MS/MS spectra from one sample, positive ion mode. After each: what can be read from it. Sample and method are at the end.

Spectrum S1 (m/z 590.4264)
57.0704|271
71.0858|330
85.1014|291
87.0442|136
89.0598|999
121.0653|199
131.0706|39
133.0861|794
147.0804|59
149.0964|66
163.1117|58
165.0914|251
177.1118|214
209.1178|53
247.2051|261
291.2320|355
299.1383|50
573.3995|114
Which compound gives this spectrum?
Ion C31H60NO9+, likely [M+NH4]+ of C31H56O9; structure open. Likely class: Phenol ethers. Confidence 0.97. Retention time: 324 s.
Fragment ions: 573.3995 C31H57O9+ | 291.2320 C19H31O2+ | 247.2051 C17H27O+ | 209.1178 C12H17O3+ | 165.0914 C10H13O2+ | 163.1117 C11H15O+ | 149.0964 C10H13O+ | 147.0804 C10H11O+ | 121.0653 C8H9O+ | 87.0442 C4H7O2+ | 85.1014 C6H13+ | 71.0858 C5H11+ | 57.0704 C4H9+
Ranked candidates for C31H56O9 [M+NH4]+: CCCCCCCCCc1ccc(OCCOCCOCCOCCOCCOCCOCCOCCO)cc1 (0.42) | CCCCCCC(C)(C)c1ccc(OCCOCCOCCOCCOCCOCCOCCOCCO)cc1 (0.07) | CCC(C)CCC(CC)c1ccc(OCCOCCOCCOCCOCCOCCOCCOCCO)cc1 (0.03) | other (0.48)

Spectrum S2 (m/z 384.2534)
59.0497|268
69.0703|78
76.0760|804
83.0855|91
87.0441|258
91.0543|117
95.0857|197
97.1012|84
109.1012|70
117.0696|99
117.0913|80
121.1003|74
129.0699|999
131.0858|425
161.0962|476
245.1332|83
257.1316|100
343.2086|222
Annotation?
Composition C24H34NO3+; not identified further. Confidence 0.93. Retention time: 325 s.
Fragment ions: 161.0962 C11H13O+ | 131.0858 C10H11+ | 129.0699 C10H9+ | 121.1003 C9H13+ | 117.0913 C6H13O2+ | 117.0696 C9H9+ | 109.1012 C8H13+ | 97.1012 C7H13+ | 95.0857 C7H11+ | 91.0543 C7H7+ | 87.0441 C4H7O2+ | 83.0855 C6H11+ | 69.0703 C5H9+ | 59.0497 C3H7O+

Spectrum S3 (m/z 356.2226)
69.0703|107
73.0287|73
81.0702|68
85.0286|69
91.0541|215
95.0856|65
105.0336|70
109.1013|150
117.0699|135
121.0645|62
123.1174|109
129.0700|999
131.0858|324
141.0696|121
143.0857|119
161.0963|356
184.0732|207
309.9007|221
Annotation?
Ion C22H30NO3+, likely [M+NH4]+ of C22H26O3; structure open. Confidence 0.91. Retention time: 328 s.
Fragment ions: 161.0963 C11H13O+ | 143.0857 C11H11+ | 141.0696 C11H9+ | 131.0858 C10H11+ | 129.0700 C10H9+ | 123.1174 C9H15+ | 121.0645 C8H9O+ | 117.0699 C9H9+ | 109.1013 C8H13+ | 105.0336 C7H5O+ | 95.0856 C7H11+ | 91.0541 C7H7+ | 85.0286 C4H5O2+ | 81.0702 C6H9+ | 73.0287 C3H5O2+ | 69.0703 C5H9+

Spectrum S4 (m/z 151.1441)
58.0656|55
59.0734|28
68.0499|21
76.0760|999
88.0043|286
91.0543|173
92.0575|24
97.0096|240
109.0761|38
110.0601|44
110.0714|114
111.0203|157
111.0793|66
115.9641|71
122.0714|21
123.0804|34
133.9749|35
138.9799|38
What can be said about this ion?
Composition C6H19N2O2+; not identified further. Confidence 0.96. Retention time: 375 s.
Fragment ions: 76.0760 C3H10NO+ | 58.0656 C3H8N+

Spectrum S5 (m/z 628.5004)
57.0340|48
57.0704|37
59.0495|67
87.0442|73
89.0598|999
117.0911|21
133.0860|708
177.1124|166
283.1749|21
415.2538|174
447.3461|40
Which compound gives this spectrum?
Ion C32H70NO10+, likely [M+NH4]+ of C32H66O10; structure open. Likely class: Organooxygen compounds. Confidence 0.94. Retention time: 340 s.
Fragment ions: 415.2538 C18H39O10+ | 177.1124 C8H17O4+ | 133.0860 C6H13O3+ | 89.0598 C4H9O2+ | 87.0442 C4H7O2+ | 59.0495 C3H7O+ | 57.0340 C3H5O+
Ranked candidates for C32H66O10 [M+NH4]+: CCCCCCCCCCCCCCOCCOCCOCCOCCOCCOCCOCCOCCOCCO (0.50) | other (0.50)

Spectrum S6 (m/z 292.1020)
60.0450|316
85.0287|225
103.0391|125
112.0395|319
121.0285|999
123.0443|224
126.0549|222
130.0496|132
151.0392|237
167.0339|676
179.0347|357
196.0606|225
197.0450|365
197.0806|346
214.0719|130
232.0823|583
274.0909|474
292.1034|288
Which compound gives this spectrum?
Composition C11H18NO8+; not identified further. Confidence 1.00. Retention time: 515 s.
Fragment ions: 292.1034 C11H18NO8+ (precursor) | 274.0909 C11H16NO7+ | 232.0823 C9H14NO6+ | 214.0719 C9H12NO5+ | 197.0806 C10H13O4+ | 197.0450 C9H9O5+ | 196.0606 C9H10NO4+ | 179.0347 C9H7O4+ | 167.0339 C8H7O4+ | 151.0392 C8H7O3+ | 130.0496 C5H8NO3+ | 126.0549 C6H8NO2+ | 123.0443 C7H7O2+ | 121.0285 C7H5O2+ | 112.0395 C5H6NO2+ | 103.0391 C4H7O3+ | 85.0287 C4H5O2+ | 60.0450 C2H6NO+

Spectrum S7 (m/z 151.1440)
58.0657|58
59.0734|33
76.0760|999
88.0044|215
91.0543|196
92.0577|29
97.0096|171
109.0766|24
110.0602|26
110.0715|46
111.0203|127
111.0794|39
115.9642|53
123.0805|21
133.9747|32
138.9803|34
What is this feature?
Composition C6H19N2O2+; not identified further. Confidence 0.96. Retention time: 400 s.
Fragment ions: 76.0760 C3H10NO+ | 58.0657 C3H8N+

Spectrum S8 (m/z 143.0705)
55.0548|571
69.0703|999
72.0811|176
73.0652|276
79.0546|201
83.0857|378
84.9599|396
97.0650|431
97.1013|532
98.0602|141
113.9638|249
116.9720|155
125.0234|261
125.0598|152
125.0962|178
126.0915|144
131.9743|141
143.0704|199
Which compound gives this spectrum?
Composition C7H11O3+; not identified further. Confidence 1.00. Retention time: 512 s.
Fragment ions: 143.0704 C7H11O3+ (precursor) | 125.0598 C7H9O2+ | 97.0650 C6H9O+ | 79.0546 C6H7+ | 73.0652 C4H9O+ | 69.0703 C5H9+ | 55.0548 C4H7+

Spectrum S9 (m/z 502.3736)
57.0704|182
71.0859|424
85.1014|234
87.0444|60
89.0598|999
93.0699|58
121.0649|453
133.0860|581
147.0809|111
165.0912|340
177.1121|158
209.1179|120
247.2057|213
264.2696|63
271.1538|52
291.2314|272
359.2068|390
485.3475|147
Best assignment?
Composition C27H52NO7+; not identified further. Likely class: Benzene and substituted derivatives. Confidence 1.00. Retention time: 324 s.
Fragment ions: 485.3475 C27H49O7+ | 359.2068 C18H31O7+ | 271.1538 C14H23O5+ | 264.2696 C18H34N+ | 247.2057 C17H27O+ | 209.1179 C12H17O3+ | 165.0912 C10H13O2+ | 147.0809 C10H11O+ | 121.0649 C8H9O+ | 93.0699 C7H9+ | 87.0444 C4H7O2+ | 85.1014 C6H13+ | 71.0859 C5H11+ | 57.0704 C4H9+

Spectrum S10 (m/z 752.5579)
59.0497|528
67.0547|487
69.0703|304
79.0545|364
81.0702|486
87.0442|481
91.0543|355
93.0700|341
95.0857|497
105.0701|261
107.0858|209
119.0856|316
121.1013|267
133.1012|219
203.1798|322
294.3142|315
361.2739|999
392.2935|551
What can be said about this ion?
C43H78NO7P, [M+H]+: PE O-38:5 or an isomer (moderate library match). Retention time: 336 s.
Fragment ions: 361.2739 C23H37O3+ | 294.3142 C20H40N+ | 203.1798 C15H23+ | 133.1012 C10H13+ | 121.1013 C9H13+ | 119.0856 C9H11+ | 107.0858 C8H11+ | 105.0701 C8H9+ | 95.0857 C7H11+ | 93.0700 C7H9+ | 91.0543 C7H7+

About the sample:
Organism: Homo sapiens
MS platform: Q Exactive
Sample: clinical group: healthy; material: urine; method: C18 positive ESI, Q Exactive; extract: methanol
Data set: Amerindians UrbanizationGradient
